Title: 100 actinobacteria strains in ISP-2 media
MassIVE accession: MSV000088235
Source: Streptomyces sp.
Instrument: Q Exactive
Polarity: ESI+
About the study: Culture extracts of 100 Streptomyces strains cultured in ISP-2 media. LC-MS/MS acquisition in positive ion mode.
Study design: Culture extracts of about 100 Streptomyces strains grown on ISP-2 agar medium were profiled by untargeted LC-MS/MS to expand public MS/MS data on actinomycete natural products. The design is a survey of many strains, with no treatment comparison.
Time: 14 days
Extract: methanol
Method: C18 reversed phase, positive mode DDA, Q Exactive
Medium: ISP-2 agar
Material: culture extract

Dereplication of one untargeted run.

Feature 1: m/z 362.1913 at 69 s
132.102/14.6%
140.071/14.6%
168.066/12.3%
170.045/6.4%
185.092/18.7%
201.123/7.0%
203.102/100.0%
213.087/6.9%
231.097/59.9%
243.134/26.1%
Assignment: Ion C15H28N3O7+, likely [M+H]+ of C15H27N3O7; structure open. Estimated probability 0.99.

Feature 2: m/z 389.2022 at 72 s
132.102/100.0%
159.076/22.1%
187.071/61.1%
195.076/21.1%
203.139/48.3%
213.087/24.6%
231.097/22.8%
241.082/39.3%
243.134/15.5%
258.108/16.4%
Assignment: Ion C16H29N4O7+, likely [M+H]+ of C16H28N4O7; structure open. Estimated probability 0.99.
Possible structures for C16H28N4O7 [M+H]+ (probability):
  CC(C)CC(NC(=O)C(C)NC(=O)C(CCC(=O)O)NC(=O)CN)C(=O)O (in silico): 0.10
  CCC(C)C(NC(=O)C(C)NC(=O)C(CCC(=O)O)NC(=O)CN)C(=O)O (in silico): 0.03
  not listed: 0.87

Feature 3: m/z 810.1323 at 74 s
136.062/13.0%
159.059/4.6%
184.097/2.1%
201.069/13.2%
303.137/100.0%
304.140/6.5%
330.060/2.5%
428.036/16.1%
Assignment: Level 2: Acetyl-CoA | C23H38N7O17P3S | [M+H]+ | CC(=O)SCCNC(=O)CCNC(=O)C(O)C(C)(C)COP(=O)(O)OP(=O)(O)OCC1OC(n2cnc3c(N)ncnc32)C(O)C1OP(=O)(O)O. Class: Fatty Acyls.

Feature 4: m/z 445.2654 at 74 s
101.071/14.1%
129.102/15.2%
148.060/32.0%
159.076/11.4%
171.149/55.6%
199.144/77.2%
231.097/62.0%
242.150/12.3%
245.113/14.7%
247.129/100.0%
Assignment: Ion C20H37N4O7+, likely [M+H]+ of C20H36N4O7; structure open. Class: Polypeptides. Estimated probability 0.95.
Possible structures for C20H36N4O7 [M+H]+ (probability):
  CC(C)C(N)C(=O)NC(C(=O)NC(C(=O)NC(CCC(=O)O)C(=O)O)C(C)C)C(C)C (in silico): 0.09
  CCC(C)C(NC(=O)C(NC(=O)C(N)C(C)C)C(C)C)C(=O)NC(CC(=O)O)C(=O)O: 0.03
  not listed: 0.88

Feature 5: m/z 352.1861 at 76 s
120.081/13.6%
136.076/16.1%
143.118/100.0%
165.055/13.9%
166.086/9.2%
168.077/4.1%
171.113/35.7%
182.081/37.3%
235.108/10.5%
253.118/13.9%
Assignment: Ion C17H26N3O5+, likely [M+H]+ of C17H25N3O5; structure open. Estimated probability 0.96.

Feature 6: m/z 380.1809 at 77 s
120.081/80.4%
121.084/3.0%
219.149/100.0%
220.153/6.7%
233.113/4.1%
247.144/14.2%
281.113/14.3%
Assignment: Ion C18H26N3O6+, likely [M+H]+ of C18H25N3O6; structure open. Class: Polypeptides. Estimated probability 0.99.
Possible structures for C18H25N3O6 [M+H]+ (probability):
  Phe-Val-Asp, CC(C)C(NC(=O)C(N)Cc1ccccc1)C(=O)NC(CC(=O)O)C(=O)O: 0.19
  Val-Phe-Asp, CC(C)C(N)C(=O)NC(Cc1ccccc1)C(=O)NC(CC(=O)O)C(=O)O: 0.03
  not listed: 0.78

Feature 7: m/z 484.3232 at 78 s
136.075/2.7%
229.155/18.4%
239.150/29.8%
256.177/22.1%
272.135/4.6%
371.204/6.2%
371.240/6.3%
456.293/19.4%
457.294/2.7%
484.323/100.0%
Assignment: Ion C22H42N7O5+, likely [M+H]+ of C22H41N7O5; structure open. Class: Polypeptides. Estimated probability 0.98.

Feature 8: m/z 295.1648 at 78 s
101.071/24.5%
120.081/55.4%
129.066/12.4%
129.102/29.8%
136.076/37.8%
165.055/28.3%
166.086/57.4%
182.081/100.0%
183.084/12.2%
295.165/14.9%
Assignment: Ion C15H23N2O4+, likely [M+H]+ of C15H22N2O4; structure open. Class: Carboxylic acids and derivatives. Estimated probability 0.93.

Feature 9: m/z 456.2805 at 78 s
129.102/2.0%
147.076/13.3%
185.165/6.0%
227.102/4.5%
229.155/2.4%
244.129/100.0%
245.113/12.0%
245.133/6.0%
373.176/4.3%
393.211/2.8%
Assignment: Ion C21H38N5O6+, likely [M+H]+ of C21H37N5O6; structure open. Estimated probability 0.96.

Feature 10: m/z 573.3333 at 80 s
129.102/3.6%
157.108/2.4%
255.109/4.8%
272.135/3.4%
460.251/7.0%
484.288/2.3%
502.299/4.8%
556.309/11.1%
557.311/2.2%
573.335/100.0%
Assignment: Ion C24H45N8O8+, likely [M+H]+ of C24H44N8O8; structure open. Estimated probability 0.92.

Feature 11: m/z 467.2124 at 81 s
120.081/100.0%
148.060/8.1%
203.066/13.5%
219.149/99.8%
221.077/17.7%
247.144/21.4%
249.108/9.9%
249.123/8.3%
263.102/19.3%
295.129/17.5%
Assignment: Ion C21H31N4O8+, likely [M+H]+ of C21H30N4O8; structure open. Estimated probability 0.99.
Possible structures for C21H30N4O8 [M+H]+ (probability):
  CC(C)C(N)C(=O)NC(Cc1ccccc1)C(=O)NC(CC(=O)O)C(=O)NC(CO)C(=O)O (in silico): 0.10
  not listed: 0.90

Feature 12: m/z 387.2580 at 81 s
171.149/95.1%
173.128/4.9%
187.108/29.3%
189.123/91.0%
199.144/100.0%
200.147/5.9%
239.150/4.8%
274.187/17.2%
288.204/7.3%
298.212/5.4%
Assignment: Ion C18H35N4O5+, likely [M+H]+ of C18H34N4O5; structure open. Estimated probability 0.95.
